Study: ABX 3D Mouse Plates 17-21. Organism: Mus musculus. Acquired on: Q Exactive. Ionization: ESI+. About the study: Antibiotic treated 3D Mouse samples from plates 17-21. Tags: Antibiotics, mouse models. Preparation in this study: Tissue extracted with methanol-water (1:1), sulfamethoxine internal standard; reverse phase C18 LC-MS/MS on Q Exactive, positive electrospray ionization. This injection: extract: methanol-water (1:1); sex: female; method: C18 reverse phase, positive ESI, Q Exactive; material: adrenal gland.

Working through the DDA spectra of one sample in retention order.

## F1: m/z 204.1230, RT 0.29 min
85.0285 100 C4H5O2+
204.1231 31 C9H18NO4+ precursor
60.0812 16 C3H10N+
145.0495 14 C6H9O4+ (loss of C3H9N)
144.1018 4
70.0654 2
Identity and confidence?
Ion formula C9H18NO4+; adduct and structure open. Class: Carboxylic acids and derivatives.

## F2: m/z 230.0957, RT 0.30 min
127.0323 100 C5H7N2S+
186.1058 42 C8H16N3S+ (loss of CO2)
60.0812 28 C3H10N+ protonated trimethylamine
230.0960 12 C9H16N3O2S+ precursor
188.1026 9
213.0980 4
70.0654 3
69.0575 3
100.0216 3 C4H6NS+
128.0351 3
What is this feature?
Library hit: Ergothioneine; C9H15N3O2S; [M+H]+; [O-]C(=O)C(Cc1c[nH]c(=S)[nH]1)[N+](C)(C)C. Compound class: Organic acids and derivatives > Carboxylic acids and derivatives.

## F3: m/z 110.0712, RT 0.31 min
110.0712 100 C5H8N3+ precursor
83.0604 53 C4H7N2+ (loss of HCN)
93.0447 40 C5H5N2+ (loss of NH3)
105.0031 8
56.9652 8
56.0499 7 C3H6N+ (loss of C2H2N2)
81.0337 6
100.0243 6
86.9927 5
55.0295 4 C2H3N2+ (loss of C3H5N)
81.0447 4 C4H5N2+ (loss of CH3N)
82.0406 3 C3H4N3+ (loss of C2H4)
82.0528 3
53.0391 3 C4H5+ (loss of CH3N3)
68.9823 3
71.9521 2
97.0074 2
82.0137 2
What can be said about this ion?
Ion C5H8N3+, likely [M+H]+ of C5H7N3; structure open.
Possible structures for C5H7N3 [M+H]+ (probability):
- 2-(1H-imidazol-5-yl)ethenamine, NC=Cc1cnc[nH]1 0.16
- other 0.84

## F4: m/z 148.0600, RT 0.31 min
84.0445 100 C4H6NO+ (loss of CH2O2 + H2O)
84.0808 29
130.0498 29 C5H8NO3+ (loss of H2O)
102.0549 26 C4H8NO2+ (loss of CH2O2)
119.0491 21
130.0862 9
130.9665 7
120.0525 6
89.9399 5
125.9608 5
107.9503 5
130.0288 5
148.0596 4 C5H10NO4+ precursor
91.0542 4
85.0478 4
85.0840 3
128.9507 3
85.0285 3
56.0500 3
129.9530 3
Best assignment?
[M+H]+ of C5H9NO4: glutamic acid, NC(CCC(=O)O)C(=O)O. Class: Carboxylic acids and derivatives.
Possible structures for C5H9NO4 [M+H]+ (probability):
- glutamic acid, NC(CCC(=O)O)C(=O)O 0.93
- other 0.07

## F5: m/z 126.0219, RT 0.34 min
126.0219 100 C2H8NO3S+ precursor
108.0113 62 C2H6NO2S+ (loss of H2O)
84.9597 13
53.9395 3
108.9955 3 C2H5O3S+ (loss of NH3)
109.0759 2
89.9398 2
107.9504 2
98.9841 2
86.9731 2
102.9702 2
Which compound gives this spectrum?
[M+H]+ of C2H7NO3S: Taurine, NCCS(=O)(=O)O. Class: Organic sulfonic acids and derivatives.
Possible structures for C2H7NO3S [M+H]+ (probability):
- Taurine, NCCS(=O)(=O)O 0.94
- other 0.06

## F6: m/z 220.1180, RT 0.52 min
90.0549 100 C3H8NO2+
202.1070 26 C9H16NO4+ (loss of H2O)
220.1180 26 C9H18NO5+ precursor
184.0967 24 C9H14NO3+ (loss of 2 H2O)
116.0341 14 C4H6NO3+ (*C(=O)NCCC(=O)O)
124.0757 13 C7H10NO+ (loss of C2H8O4)
98.0237 11 C4H4NO2+
72.0445 10 C3H6NO+
60.0448 9
85.0647 9 C5H9O+
132.1019 9
86.0965 9 C5H12N+
103.0754 7 C5H11O2+ (*C(O)C(C)(C)CO)
142.0863 7 C7H12NO2+ (loss of C2H6O3)
95.0492 5 C6H7O+
69.0701 4 C5H9+
173.1282 4
57.0702 4 C4H9+
59.0496 3 C3H7O+
175.0866 3
What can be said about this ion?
Putatively pantothenic acid (C9H17NO5, [M+H]+): C(=O)(O)CCNC(=O)C(O)C(C)(C)CO. Belongs to Organooxygen compounds.

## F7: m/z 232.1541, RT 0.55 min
85.0285 100 C4H5O2+
232.1548 27 C11H22NO4+ precursor
74.0601 22 C3H8NO+
173.0809 18 C8H13O4+ (loss of C3H9N)
52.0421 3
Best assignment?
Ion formula C11H22NO4+; adduct and structure open.

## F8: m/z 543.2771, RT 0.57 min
70.0654 100 C4H8N+
169.1333 94 C9H17N2O+
197.1281 46 C10H17N2O2+
329.1830 37
72.0811 15 C4H10N+
329.1476 8
169.0957 8
312.1568 8
98.8757 5
50.0256 5
Annotation?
Ion C23H39N6O9+, likely [M+H]+ of C23H38N6O9; structure open.
Possible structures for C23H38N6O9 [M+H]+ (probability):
- CC(C)C(N)C(=O)NC(CC(=O)O)C(=O)N1CCCC1C(=O)NC(C(=O)NC(CC(N)=O)C(=O)O)C(C)C (in silico) 0.20
- other 0.80

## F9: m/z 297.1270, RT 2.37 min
104.0528 100 C4H10NS+
56.0500 29 C3H6N+
120.0809 12 C8H10N+
232.9287 11
297.1282 8 C14H21N2O3S+ precursor
86.0967 7 C5H12N+
61.0111 6 C2H5S+
223.2185 6
135.8312 6
111.8701 6
250.9376 5
126.1341 5
139.8386 5
203.7935 5
128.1719 5
What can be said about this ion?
[M+H]+ of C14H20N2O3S: H-Met-Phe-OH, CSCCC(N)C(=O)NC(Cc1ccccc1)C(=O)O, or an isomer much like it. Class: Carboxylic acids and derivatives.
Possible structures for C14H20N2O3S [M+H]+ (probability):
- H-Met-Phe-OH, CSCCC(N)C(=O)NC(Cc1ccccc1)C(=O)O 0.95
- other 0.05

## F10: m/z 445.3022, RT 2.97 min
86.0965 100 C5H12N+
233.1497 98 C10H21N2O4+
185.1646 79 C10H21N2O+
72.0810 63 C4H10N+
74.0603 57 C3H8NO+
213.1596 39 C11H21N2O2+
132.1018 26 C6H14NO2+
314.2079 20 C15H28N3O4+
215.1395 17 C10H19N2O3+
187.1447 15 C9H19N2O2+
201.1236 6 C9H17N2O3+
186.1679 4
427.2882 3
80.0597 3
106.9127 3
311.9565 3
168.9966 3
67.0945 3
Best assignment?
Ion C21H41N4O6+, likely [M+H]+ of C21H40N4O6; structure open.

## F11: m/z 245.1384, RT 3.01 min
125.0961 100 C8H13O+
97.1012 83 C7H13+
189.1122 61 C9H17O4+ (loss of C3H4O)
245.1384 48 C12H21O5+ precursor
55.0547 30 C4H7+
107.0854 27 C8H11+
171.1017 15 C9H15O3+ (loss of C3H6O2)
83.0857 15 C6H11+
57.0339 10 C3H5O+
135.0806 8 C9H11O+
126.0991 8
67.0547 8 C5H7+
79.0543 7 C6H7+
58.9210 5
Identity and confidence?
Level 3: related to the [M+H]+ ion of Diethyl 2-methyl-3-oxosuccinate, CCOC(=O)C(=O)C(C)C(=O)OCC, with +C3H6 (+42.0470 Da). Formula C12H20O5, [M+H]+. The link is tentative.

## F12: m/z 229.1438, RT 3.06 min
109.1013 100 C8H13+
67.0547 66 C5H7+
229.1439 23 C12H21O4+ precursor
173.1171 22 C9H17O3+ (loss of C3H4O)
119.0856 18 C9H11+
155.1068 8 C9H15O2+ (loss of C3H6O2)
57.0338 5 C3H5O+
95.0859 5 C7H11+
82.0656 5
112.9781 4
Best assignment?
Ion C12H21O4+, likely [M+H]+ of C12H20O4; structure open.

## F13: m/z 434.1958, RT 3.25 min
159.0839 100 C8H15OS+
287.1420 63 C13H23N2O3S+
179.0484 33
162.0218 31 C5H8NO3S+
76.0217 29 C2H6NS+
127.1118 23 C8H15O+
202.1256 21 C10H20NOS+
99.0806 16 C6H11O+
359.1643 12 C16H27N2O5S+ (loss of C2H5NO2)
233.0584 9 C8H13N2O4S+
84.0444 4 C4H6NO+
144.0116 4
129.0658 4
130.0502 4
109.1012 3
120.0809 3
70.0652 3
116.0160 2
94.0488 2
184.1156 2
305.1540 2
126.1277 2
325.7949 2
96.9733 2
91.9148 2
What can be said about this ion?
Ion C18H32N3O7S+, likely [M+H]+ of C18H31N3O7S; structure open. Class: Carboxylic acids and derivatives.
Possible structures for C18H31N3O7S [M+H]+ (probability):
- CCCCCC(=O)CCSCC(NC(=O)CCC(N)C(=O)O)C(=O)NCC(=O)O (in silico) 0.21
- other 0.79

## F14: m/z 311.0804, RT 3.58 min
311.0802 100 C12H15N4O4S+ precursor
156.0767 95 C6H10N3O2+
156.0113 76 C6H6NO2S+
108.0443 45 C6H6NO+
245.1031 20 C12H13N4O2+ (loss of H2O2S)
218.0231 13 C6H8N3O4S+ (loss of C6H7N)
68.0498 8
155.0688 6
92.0493 6 C6H6N+
154.0611 4 C6H8N3O2+
173.0583 4
230.0796 3
157.0808 3
236.0332 3
127.0501 3 C5H7N2O2+
157.0148 3
Annotation?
[M+H]+, C12H14N4O4S, COc1cc(NS(=O)(=O)c2ccc(N)cc2)nc(OC)n1, Sulfadimethoxine [level 2] The isomer Sulfadoxine (COc1ncnc(NS(=O)(=O)c2ccc(N)cc2)c1OC) fits about as well. Compound class: Benzene and substituted derivatives.

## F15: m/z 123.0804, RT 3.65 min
123.0804 100 C8H11O+ precursor
79.0180 97 C5H3O+ (loss of C3H8)
100.0241 35
88.0231 32
70.0128 25
56.9652 25
81.0699 21 C6H9+ (loss of C2H2O)
95.0491 11 C6H7O+ (loss of C2H4)
67.0545 10 C5H7+ (loss of C3H4O)
82.0138 10
95.0854 5 C7H11+ (loss of CO)
80.0496 4
79.0546 4
97.0075 4
118.0345 3
64.9277 3
83.0603 3
82.9277 3
Which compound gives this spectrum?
Ion C8H11O+, likely [M+H]+ of C8H10O; structure open.

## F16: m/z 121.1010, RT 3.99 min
93.0699 100 C7H9+ (loss of C2H4)
121.1010 59 C9H13+ precursor
79.0543 47 C6H7+ (loss of C3H6)
97.0074 21
91.0541 20 C7H7+ (loss of C2H6)
80.9303 17
61.9282 15
105.0700 13 C8H9+ (loss of CH4)
67.0546 7 C5H7+ (loss of C4H6)
62.9293 7
103.0546 7
74.0603 5
84.9597 5
55.0546 5 C4H7+ (loss of C5H6)
98.9408 5
53.0391 4
94.0733 4
56.0497 4
60.9869 4
104.0087 3
74.9212 3
Annotation?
Ion formula C9H13+; adduct and structure open.

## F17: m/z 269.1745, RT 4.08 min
81.0700 100 C6H9+
67.0546 71 C5H7+
93.0698 69 C7H9+
269.1746 46 C15H25O4+ precursor
149.1324 40 C11H17+
107.0854 35 C8H11+
79.0542 35 C6H7+
121.1009 29 C9H13+
57.0340 27 C3H5O+
83.0857 23 C6H11+
159.1169 21 C12H15+
69.0702 21 C5H9+
95.0855 21 C7H11+
133.1012 17 C10H13+
97.0647 16 C6H9O+
177.1275 15 C12H17O+ (loss of C3H8O3)
131.0857 10 C10H11+
117.0699 9 C9H9+
195.1376 9 C12H19O2+ (loss of C3H6O2)
111.0804 8 C7H11O+
91.0541 8 C7H7+
135.1164 6 C10H15+
105.0696 5 C8H9+
85.0647 5 C5H9O+
55.0546 5 C4H7+
71.0497 5 C4H7O+
182.0809 5
109.1012 4 C8H13+
What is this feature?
Ion formula C15H25O4+; adduct and structure open.

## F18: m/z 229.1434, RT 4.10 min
109.1011 100 C8H13+
67.0545 63 C5H7+
229.1432 30 C12H21O4+ precursor
173.1172 19 C9H17O3+ (loss of C3H4O)
57.0339 14 C3H5O+
155.1065 11 C9H15O2+ (loss of C3H6O2)
119.0854 11 C9H11+
81.0699 8 C6H9+
137.0959 7 C9H13O+ (loss of C3H8O3)
91.0543 6 C7H7+
83.0856 6 C6H11+
95.0855 5 C7H11+
111.0802 5 C7H11O+
59.0496 5 C3H7O+
71.0492 4 C4H7O+
110.1044 4
What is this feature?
Ion C12H21O4+, likely [M+H]+ of C12H20O4; structure open.

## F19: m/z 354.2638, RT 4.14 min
294.2416 100 C18H32NO2+ (loss of C2H4O2)
354.2639 33 C20H36NO4+ precursor
276.2318 22 C18H30NO+ (loss of C2H6O3)
336.2509 12
227.1977 6
139.8791 5
69.0702 4 C5H9+
52.9659 4
Annotation?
Best ion formula, uncertain: C20H36NO4+.

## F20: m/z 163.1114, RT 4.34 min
107.0491 100 C7H7O+ (loss of C4H8)
163.1120 71 C11H15O+ precursor
105.0334 46 C7H5O+ (loss of C4H10)
121.9569 46
135.0806 45 C9H11O+ (loss of C2H4)
139.9821 33
100.0244 25
140.9720 20
80.9306 13
80.9451 11
140.0298 11
117.0694 10 C9H9+ (loss of C2H6O)
145.1010 9 C11H13+ (loss of H2O)
113.9636 8
90.9477 8
82.0138 7
55.9350 7
116.9662 7
93.0699 7 C7H9+ (loss of C4H6O)
79.0542 7 C6H7+ (loss of C5H8O)
118.0348 7
121.0653 6 C8H9O+ (loss of C3H6)
139.9670 6
60.9894 4
69.9858 4
52.0115 4
Annotation?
Ion formula C11H15O+; adduct and structure open.

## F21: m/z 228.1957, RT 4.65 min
109.1011 100 C8H13+
67.0545 57 C5H7+
95.0854 39 C7H11+
173.1175 22
83.0857 21 C6H11+
119.0854 15 C9H11+
57.0341 15 C3H5O+
81.0700 10 C6H9+
175.1479 7 C13H19+ (loss of 2 H2O + NH3)
91.0541 7 C7H7+
69.0703 6 C5H9+
181.9512 6
133.1013 5 C10H13+ (loss of C3H13NO2)
111.0804 5 C7H11O+
55.0546 5 C4H7+
163.9406 5
210.1848 4 C13H24NO+ (loss of H2O)
57.0705 4 C4H9+
71.0495 4
Best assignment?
Ion formula C13H26NO2+; adduct and structure open.

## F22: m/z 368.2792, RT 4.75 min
308.2575 100 C19H34NO2+ (loss of C2H4O2)
368.2793 32 C21H38NO4+ precursor
276.2320 17 C18H30NO+ (loss of C3H8O3)
71.0858 15 C5H11+
93.0700 15 C7H9+
277.2157 13 C18H29O2+ (loss of C3H9NO2)
291.2312 12 C19H31O2+ (loss of C2H7NO2)
81.0700 12 C6H9+
350.2699 11 C21H36NO3+ (loss of H2O)
95.0855 11 C7H11+
99.0802 10 C6H11O+
107.0855 6 C8H11+
121.1011 6 C9H13+
133.1009 5 C10H13+
135.1171 5 C10H15+
309.2621 5
163.1115 4 C11H15O+
109.1010 4 C8H13+
308.2227 4 C18H30NO3+ (loss of C3H8O)
69.0702 4 C5H9+
67.0546 4
138.1283 4
259.2046 4
83.0855 4
125.0962 4
151.1115 3
97.1013 3
79.0544 3
Annotation?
Ion formula C21H38NO4+; adduct and structure open.
